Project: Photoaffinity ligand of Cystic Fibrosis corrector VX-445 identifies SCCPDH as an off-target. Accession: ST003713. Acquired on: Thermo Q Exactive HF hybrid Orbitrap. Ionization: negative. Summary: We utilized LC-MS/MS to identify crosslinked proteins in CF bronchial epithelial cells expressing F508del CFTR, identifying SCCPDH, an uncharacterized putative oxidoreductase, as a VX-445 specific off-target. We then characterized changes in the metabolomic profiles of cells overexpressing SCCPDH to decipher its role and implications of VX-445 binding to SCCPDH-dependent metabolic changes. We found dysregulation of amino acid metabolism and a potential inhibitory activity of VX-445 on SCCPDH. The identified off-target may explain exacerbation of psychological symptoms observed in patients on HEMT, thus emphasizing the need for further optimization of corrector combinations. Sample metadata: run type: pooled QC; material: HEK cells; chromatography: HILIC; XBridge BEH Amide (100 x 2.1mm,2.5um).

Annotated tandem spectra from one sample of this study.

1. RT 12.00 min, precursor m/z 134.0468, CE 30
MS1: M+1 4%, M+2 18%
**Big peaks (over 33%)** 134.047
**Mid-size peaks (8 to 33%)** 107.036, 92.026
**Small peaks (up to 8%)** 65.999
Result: Composition C5H4N5-; not identified further.
Peaks:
- 134.047: C5H4N5- (precursor)
- 107.036: C4H3N4- (loss of HCN)
- 92.026: C4H2N3- (loss of CH2N2)

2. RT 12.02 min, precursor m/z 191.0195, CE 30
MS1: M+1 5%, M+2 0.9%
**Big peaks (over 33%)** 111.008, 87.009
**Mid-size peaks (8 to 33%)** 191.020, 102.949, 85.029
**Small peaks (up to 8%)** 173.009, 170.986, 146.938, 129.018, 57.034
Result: C6H8O7, seen as [M-H]-. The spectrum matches Citric acid, O=C(O)CC(O)(CC(=O)O)C(=O)O (MSI level 2). Compound class: Organic acids and derivatives > Carboxylic acids and derivatives.
Peaks:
- 191.020: C6H7O7- (precursor)
- 173.009: C6H5O6- (loss of H2O)
- 129.018: C5H5O4- (loss of CH2O3)
- 111.008: C5H3O3- (loss of CH4O4)
- 87.009: C3H3O3-
- 85.029: C4H5O2-
- 57.034: C3H5O-

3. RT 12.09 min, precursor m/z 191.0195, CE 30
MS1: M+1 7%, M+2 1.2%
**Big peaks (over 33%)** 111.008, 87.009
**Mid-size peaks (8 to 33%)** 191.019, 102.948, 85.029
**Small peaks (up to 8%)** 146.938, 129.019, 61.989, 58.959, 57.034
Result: [M-H]- of Citric acid (C6H8O7); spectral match. O=C(O)CC(O)(CC(=O)O)C(=O)O.
Peaks:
- 191.019: C6H7O7- (precursor)
- 129.019: C5H5O4- (loss of CH2O3)
- 111.008: C5H3O3- (loss of CH4O4)
- 87.009: C3H3O3-
- 85.029: C4H5O2-
- 57.034: C3H5O-

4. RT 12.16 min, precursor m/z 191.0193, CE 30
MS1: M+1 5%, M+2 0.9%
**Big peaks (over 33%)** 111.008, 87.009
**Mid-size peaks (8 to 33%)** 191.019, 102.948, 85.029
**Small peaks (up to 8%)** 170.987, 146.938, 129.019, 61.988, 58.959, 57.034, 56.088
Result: Neutral formula C6H8O7 ([M-H]-); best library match Citric acid, SMILES O=C(O)CC(O)(CC(=O)O)C(=O)O. (Carboxylic acids and derivatives).
Peaks:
- 191.019: C6H7O7- (precursor)
- 129.019: C5H5O4- (loss of CH2O3)
- 111.008: C5H3O3- (loss of CH4O4)
- 87.009: C3H3O3-
- 85.029: C4H5O2-
- 57.034: C3H5O-

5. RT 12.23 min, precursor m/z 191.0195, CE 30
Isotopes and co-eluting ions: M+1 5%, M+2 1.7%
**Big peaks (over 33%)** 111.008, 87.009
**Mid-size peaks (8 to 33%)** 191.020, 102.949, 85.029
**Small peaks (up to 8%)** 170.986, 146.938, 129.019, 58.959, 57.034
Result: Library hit: Citric acid; C6H8O7; [M-H]-; O=C(O)CC(O)(CC(=O)O)C(=O)O. Compound class: Organic acids and derivatives / Carboxylic acids and derivatives.
Peaks:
- 191.020: C6H7O7- (precursor)
- 129.019: C5H5O4- (loss of CH2O3)
- 111.008: C5H3O3- (loss of CH4O4)
- 87.009: C3H3O3-
- 85.029: C4H5O2-
- 57.034: C3H5O-
